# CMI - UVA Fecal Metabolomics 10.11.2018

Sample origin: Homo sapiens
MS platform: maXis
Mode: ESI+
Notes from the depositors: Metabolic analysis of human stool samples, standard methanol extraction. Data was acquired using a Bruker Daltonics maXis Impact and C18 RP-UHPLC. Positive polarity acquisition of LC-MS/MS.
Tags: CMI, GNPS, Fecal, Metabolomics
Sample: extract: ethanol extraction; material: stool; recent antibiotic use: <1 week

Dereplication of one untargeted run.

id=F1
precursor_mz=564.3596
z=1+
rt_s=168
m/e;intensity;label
87.043;88;
89.060;959;C4H9O2+
131.070;70;C6H11O3+
133.086;1000;C6H13O3+
134.089;84;
177.113;681;C8H17O4+
221.139;173;C10H21O5+
265.166;115;C12H25O6+
309.192;71;C14H29O7+
327.201;69;
503.309;57;
547.333;621;C24H51O13+
548.336;178;
564.362;214;precursor
//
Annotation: Level 3: C24H50O13 | [M+NH4]+ | dodecaethylene glycol or isomer | C(COCCOCCOCCOCCOCCOCCOCCOCCOCCO)OCCOCCO. (Organooxygen compounds)

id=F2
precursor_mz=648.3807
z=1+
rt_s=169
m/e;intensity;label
87.045;259;C4H7O2+
89.059;622;C4H9O2+
99.043;190;
111.043;162;
133.087;732;C6H13O3+
155.071;233;C8H11O3+
177.113;302;C8H17O4+
261.133;92;C12H21O6+
305.158;123;
349.185;107;C26H23N+•
631.354;1000;C28H55O15+
632.359;345;
633.359;107;
648.384;336;precursor
//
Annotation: Ion C28H58NO15+, likely [M+NH4]+ of C28H54O15; structure open. (p = 0.94).
Structure candidates for C28H54O15 [M+NH4]+, most likely first: OCCOCCOCCOCCOCCOCCOC1COC2C(OCCOCCOCCOCCOCCO)COC12 (in silico): 0.08 | O=C(O)CCCCC(=O)OCCOCCOCCOCCOCCOCCOCCOCCOCCOCCOCCO: 0.05 | something else: 0.87

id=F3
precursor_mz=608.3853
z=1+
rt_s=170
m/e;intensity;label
87.044;125;C4H7O2+
89.060;995;C4H9O2+
90.062;64;
133.086;1000;C6H13O3+
175.097;97;
177.113;500;C8H17O4+
178.118;56;
221.141;195;
265.165;78;C12H25O6+
309.191;66;C14H29O7+
353.217;67;
591.360;650;
592.364;170;
608.388;304;precursor
//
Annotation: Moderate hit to HO-PEG13-OH, OCCOCCOCCOCCOCCOCCOCCOCCOCCOCCOCCOCCOCCO; C26H54O14 as [M+NH4]+. The formula is firmer than the structure.

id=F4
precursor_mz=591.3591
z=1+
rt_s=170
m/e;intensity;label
87.044;102;C4H7O2+
89.060;1000;C4H9O2+
90.063;58;
117.092;37;C6H13O2+
131.071;38;C6H11O3+
133.087;904;C6H13O3+
134.090;74;
175.097;51;C8H15O4+
177.113;387;C8H17O4+
178.116;61;
179.123;24;
197.082;25;
221.138;52;C10H21O5+
591.359;51;
//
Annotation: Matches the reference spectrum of HO-PEG13-OH. Formula C26H54O14, ion [M+H]+, structure OCCOCCOCCOCCOCCOCCOCCOCCOCCOCCOCCOCCOCCO. Possibly an in-source product of F3.

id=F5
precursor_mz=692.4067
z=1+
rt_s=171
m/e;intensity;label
87.044;211;C4H7O2+
89.060;707;C4H9O2+
111.045;122;C6H7O2+
133.087;611;C6H13O3+
155.070;160;C8H11O3+
177.113;386;C8H17O4+
221.143;112;C13H19NO2+•
305.164;140;C17H23NO4+•
309.191;85;C14H29O7+
349.188;106;C19H27NO5+•
675.380;1000;C30H59O16+
676.383;386;
679.421;150;
692.410;319;precursor
//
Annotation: Ion C30H62NO16+, likely [M+NH4]+ of C30H58O16; structure open. (p = 0.91).
Structure candidates for C30H58O16 [M+NH4]+, most likely first: OCCOCCOCCOCCOCCOCCOC1COC2C(OCCOCCOCCOCCOCCOCCO)COC12 (in silico): 0.08 | O=C(O)CCCCC(=O)OCCOCCOCCOCCOCCOCCOCCOCCOCCOCCOCCOCCO: 0.04 | O=C(CCCCC(=O)OCCOCCOCCOCCOCCOCCO)OCCOCCOCCOCCOCCOCCO (in silico): 0.03 | something else: 0.85

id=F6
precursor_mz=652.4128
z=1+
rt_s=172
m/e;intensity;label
87.043;52;
89.060;926;C4H9O2+
133.087;1000;C6H13O3+
175.093;74;
177.113;570;C8H17O4+
221.138;151;C10H21O5+
265.165;94;
309.192;57;C14H29O7+
337.107;89;
353.224;56;
441.269;53;
635.387;725;C28H59O15+
636.391;236;
652.411;364;precursor
//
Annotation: C28H58O15, [M+NH4]+: HO-PEG14-OH or an isomer (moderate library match). OCCOCCOCCOCCOCCOCCOCCOCCOCCOCCOCCOCCOCCOCCO

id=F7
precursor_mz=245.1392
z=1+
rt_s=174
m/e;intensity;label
83.085;217;C6H11+
97.101;206;C7H13+
107.087;118;C8H11+
121.065;211;C8H9O+
125.097;665;C8H13O+
130.066;160;
153.092;124;C9H13O2+
159.092;222;
171.103;223;
188.072;301;
189.113;314;C9H17O4+
201.103;178;
227.129;247;C12H19O4+
245.140;1000;precursor
//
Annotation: The ion is C12H21O5+. (p = 0.94)

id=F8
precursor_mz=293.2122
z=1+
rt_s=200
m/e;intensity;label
81.070;317;C6H9+
93.069;174;
95.085;237;C7H11+
105.069;157;
107.086;169;C8H11+
117.071;131;
119.085;167;
133.101;245;C10H13+
149.096;351;C10H13O+
239.183;141;
257.193;345;
275.202;1000;C18H27O2+
276.205;280;
293.211;298;precursor
//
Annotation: The ion is C18H29O3+. (p = 1.00)

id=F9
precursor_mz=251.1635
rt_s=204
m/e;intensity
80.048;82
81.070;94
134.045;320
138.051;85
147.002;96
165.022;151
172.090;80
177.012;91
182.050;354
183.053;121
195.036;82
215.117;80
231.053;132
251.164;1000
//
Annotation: No annotation.

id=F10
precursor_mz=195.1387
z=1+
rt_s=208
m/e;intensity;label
81.070;1000;C6H9+
83.085;235;C6H11+
91.054;258;C7H7+
93.069;498;C7H9+
95.085;217;C7H11+
107.086;245;C8H11+
121.100;145;
123.118;171;C9H15+
133.103;350;
135.117;313;C10H15+
149.133;607;C11H17+
159.119;374;
177.128;272;C12H17O+
195.140;976;precursor
//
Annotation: The ion is C12H19O2+. (p = 1.00)

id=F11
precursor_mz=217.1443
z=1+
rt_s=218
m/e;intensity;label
83.085;178;
97.101;455;C7H13+
105.032;133;
107.087;143;C8H11+
125.096;807;C8H13O+
126.099;130;
135.080;285;C9H11O+
153.096;200;
171.140;190;
179.005;123;
189.116;160;
193.000;128;
199.133;221;C11H19O3+
217.145;1000;precursor
//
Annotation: The ion is C11H21O4+. (p = 0.95).
Structure candidates for C11H20O4 [M+H]+, most likely first: azelaic acid monoethyl ester, CCOC(=O)CCCCCCCC(=O)O: 0.19 | Dimethyl azelate, COC(=O)CCCCCCCC(=O)OC: 0.04 | something else: 0.77

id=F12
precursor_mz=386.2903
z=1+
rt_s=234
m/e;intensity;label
81.070;48;C6H9+
83.088;42;
85.028;101;C4H5O2+
95.085;211;C7H11+
96.085;22;
97.101;19;C7H13+
105.069;38;
109.101;177;C8H13+
123.116;34;C9H15+
144.103;39;C7H14NO2+
165.166;48;
183.175;153;C12H23O+
184.179;23;
386.290;1000;precursor
//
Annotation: Fragments are those of a acylcarnitine. Mass fits CAR 14:1;O, C21H39NO5, as [M+H]+.

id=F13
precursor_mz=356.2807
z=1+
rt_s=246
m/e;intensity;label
83.085;131;C6H11+
85.028;494;C4H5O2+
97.101;138;C7H13+
105.032;38;
121.065;45;C8H9O+
121.103;54;
133.105;49;
145.051;42;C6H9O4+
153.164;53;C11H21+
163.073;48;
177.168;41;
293.214;42;
297.205;279;
356.279;1000;precursor
//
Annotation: The ion is C20H38NO4+. Likely class: Fatty Acyls. (p = 0.93)

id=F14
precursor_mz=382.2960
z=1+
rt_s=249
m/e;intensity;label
81.071;39;C6H9+
83.087;24;
85.028;312;C4H5O2+
95.086;29;C7H11+
97.102;31;C7H13+
109.100;57;
123.050;22;
123.117;75;C9H15+
241.153;57;
255.162;46;
335.192;23;
357.107;20;
363.285;20;
382.298;1000;precursor
//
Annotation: The ion is C22H40NO4+. Likely class: Fatty Acyls. (p = 0.99)

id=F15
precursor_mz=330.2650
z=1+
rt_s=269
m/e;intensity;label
81.069;311;C6H9+
93.071;237;C7H9+
95.085;213;C7H11+
105.035;218;C7H5O+
109.098;189;
121.099;132;
137.097;147;C9H13O+
139.111;167;C9H15O+
149.059;1000;C9H9O2+
149.136;135;
161.135;173;
277.216;328;
279.223;174;
295.221;175;
//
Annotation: The ion is C18H36NO4+. (p = 0.98)

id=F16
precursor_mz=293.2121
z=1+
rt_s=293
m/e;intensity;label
93.069;35;
95.051;85;
99.079;130;
133.101;67;C10H13+
141.094;51;
149.094;102;
151.113;670;C10H15O+
152.115;101;
165.127;50;
177.130;52;
247.206;40;C17H27O+
275.207;131;
277.216;119;
293.214;1000;precursor
//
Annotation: The ion is C18H29O3+. (p = 0.96).
Structure candidates for C18H28O3 [M+H]+, most likely first: CCC=CCCOC(=O)CC1CCC(=O)C1CC=CCC: 0.15 | Mueggelone, CCC=CCC1OC1C=CC1CCCCCCCC(=O)O1: 0.09 | 12,13(S)-EOTrE, CCC=CCC1OC1=CC=CCCCCCCCC(=O)O: 0.04 | something else: 0.72

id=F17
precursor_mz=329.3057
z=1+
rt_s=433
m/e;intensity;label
83.084;520;
95.086;595;C7H11+
97.066;224;
97.103;620;
109.102;309;C8H13+
111.116;254;
121.102;291;C9H13+
139.112;215;C9H15O+
149.133;370;C11H17+
177.165;236;C13H21+
247.243;1000;C18H31+
265.253;943;C18H33O+
311.296;762;C20H39O2+
312.299;311;
//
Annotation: Ion C20H41O3+, likely [M+H]+ of C20H40O3; structure open. Likely class: Fatty Acyls. (p = 0.94).
Structure candidates for C20H40O3 [M+H]+, most likely first: ethyl 12-hydroxyoctadecanoate, CCCCCCC(O)CCCCCCCCCCC(=O)OCC: 0.09 | ethyl 10-hydroxyoctadecanoate, CCCCCCCCC(O)CCCCCCCCC(=O)OCC: 0.07 | ethyl 9-hydroxyoctadecanoate, CCCCCCCCCC(O)CCCCCCCC(=O)OCC: 0.06 | something else: 0.78

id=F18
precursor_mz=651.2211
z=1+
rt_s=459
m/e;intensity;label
99.080;85;C6H11O+
108.086;207;
115.077;31;
117.092;233;C6H13O2+
137.107;167;
157.124;68;
174.124;39;
175.128;36;
186.123;43;
278.992;39;
307.059;31;
337.106;1000;C18H18NaO5+
338.109;225;
648.439;49;
//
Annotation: The ion is C36H36NaO10+. (p = 0.96)

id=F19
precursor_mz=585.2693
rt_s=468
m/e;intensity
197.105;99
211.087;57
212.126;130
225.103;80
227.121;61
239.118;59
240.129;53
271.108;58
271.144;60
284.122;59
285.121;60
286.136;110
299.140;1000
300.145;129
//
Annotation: No annotation.

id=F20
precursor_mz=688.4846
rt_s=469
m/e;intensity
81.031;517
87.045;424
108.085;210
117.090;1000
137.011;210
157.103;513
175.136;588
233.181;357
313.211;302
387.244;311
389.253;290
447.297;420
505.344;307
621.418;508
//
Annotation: Unassigned.

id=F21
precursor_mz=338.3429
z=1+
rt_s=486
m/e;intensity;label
83.085;185;C6H11+
95.086;90;C7H11+
97.102;226;C7H13+
100.075;89;C5H10NO+
111.118;119;C8H15+
114.090;103;
121.101;88;C9H13+
125.132;102;C9H17+
128.105;85;
135.117;125;C10H15+
303.306;248;C22H39+
321.317;336;C22H41O+
322.321;113;
338.343;1000;precursor
//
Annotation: The ion is C22H44NO+. Likely class: Fatty Acyls. (p = 1.00)
